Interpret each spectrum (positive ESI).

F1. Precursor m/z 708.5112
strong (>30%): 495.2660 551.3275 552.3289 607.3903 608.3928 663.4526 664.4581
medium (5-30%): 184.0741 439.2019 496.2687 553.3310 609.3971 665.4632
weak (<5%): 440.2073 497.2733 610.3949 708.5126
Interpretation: Unknown. Elutes at 13.1 min.

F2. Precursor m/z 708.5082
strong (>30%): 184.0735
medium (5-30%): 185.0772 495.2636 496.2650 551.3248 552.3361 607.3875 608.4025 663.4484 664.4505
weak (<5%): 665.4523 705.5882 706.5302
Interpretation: No confident match or formula. Elutes at 13.2 min.

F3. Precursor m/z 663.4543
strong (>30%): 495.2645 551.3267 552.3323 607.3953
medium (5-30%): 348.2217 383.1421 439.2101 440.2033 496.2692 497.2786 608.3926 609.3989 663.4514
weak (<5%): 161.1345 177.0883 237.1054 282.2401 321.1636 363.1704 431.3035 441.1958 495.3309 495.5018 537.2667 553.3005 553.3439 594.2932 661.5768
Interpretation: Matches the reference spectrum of Tris(2,4-di-tert-butylphenyl)phosphate. Formula C42H63O4P, ion [M+H]+, structure CC(C)(C)c1ccc(OP(=O)(Oc2ccc(C(C)(C)C)cc2C(C)(C)C)Oc2ccc(C(C)(C)C)cc2C(C)(C)C)c(C(C)(C)C)c1. May be an in-source fragment of F1. Elutes at 13.0 min.
Annotated peaks: 663.4514 = C42H64O4P+ precursor | 607.3953 = C38H56O4P+ loss of C4H8 | 551.3267 = C34H48O4P+ | 495.2645 = C30H40O4P+ | 383.1421 = C22H24O4P+

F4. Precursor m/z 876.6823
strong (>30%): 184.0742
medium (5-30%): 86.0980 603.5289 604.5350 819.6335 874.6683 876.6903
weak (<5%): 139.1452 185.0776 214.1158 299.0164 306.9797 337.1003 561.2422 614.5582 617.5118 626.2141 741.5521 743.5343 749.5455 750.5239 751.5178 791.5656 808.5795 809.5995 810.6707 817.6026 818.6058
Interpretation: Level 3: PC O-44:6 | C52H94NO7P | [M+H]+. Elutes at 13.3 min.
Annotated peaks: 876.6903 = C52H95NO7P+ precursor | 819.6335 = C49H88O7P+ loss of C3H7N | 818.6058 = C48H85NO7P+ loss of C4H10

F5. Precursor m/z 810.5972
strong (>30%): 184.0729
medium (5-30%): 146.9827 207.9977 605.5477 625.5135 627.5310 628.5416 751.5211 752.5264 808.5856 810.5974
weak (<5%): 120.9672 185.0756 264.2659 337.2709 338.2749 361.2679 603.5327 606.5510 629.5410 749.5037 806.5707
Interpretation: Composition C44H86NNaO8P+; not identified further. Estimated probability 0.95. Elutes at 13.2 min.
Annotated peaks: 810.5974 = C44H86NNaO8P+ precursor | 752.5264 = C40H76NNaO8P+ loss of C4H10 | 337.2709 = C19H38NaO3+ | 207.9977 = C3H8NNaO6P+ | 146.9827 = C2H5NaO4P+

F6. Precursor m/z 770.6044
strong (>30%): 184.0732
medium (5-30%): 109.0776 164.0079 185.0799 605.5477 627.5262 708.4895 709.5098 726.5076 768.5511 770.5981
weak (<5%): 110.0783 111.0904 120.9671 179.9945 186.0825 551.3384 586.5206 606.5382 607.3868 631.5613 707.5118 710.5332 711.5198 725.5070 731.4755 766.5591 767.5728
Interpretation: Lipid: PC O-36:3 (C44H84NO7P, [M+H]+). Elutes at 13.1 min.
Annotated peaks: 605.5477 = C39H73O4+

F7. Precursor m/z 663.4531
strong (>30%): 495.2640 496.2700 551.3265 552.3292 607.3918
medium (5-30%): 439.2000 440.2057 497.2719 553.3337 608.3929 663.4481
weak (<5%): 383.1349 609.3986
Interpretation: Putatively Tris(2,4-di-tert-butylphenyl)phosphate (C42H63O4P, [M+H]+): CC(C)(C)c1ccc(OP(=O)(Oc2ccc(C(C)(C)C)cc2C(C)(C)C)Oc2ccc(C(C)(C)C)cc2C(C)(C)C)c(C(C)(C)C)c1 Possibly an in-source product of F1. Elutes at 13.1 min.
Annotated peaks: 663.4481 = C42H64O4P+ precursor | 607.3918 = C38H56O4P+ loss of C4H8 | 551.3265 = C34H48O4P+ | 495.2640 = C30H40O4P+

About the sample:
Source: Homo sapiens
Mass spectrometer: maXis
This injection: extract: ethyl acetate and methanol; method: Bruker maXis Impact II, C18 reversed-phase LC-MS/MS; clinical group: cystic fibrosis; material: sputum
Data set: Longitudinal CF Sputum Samples
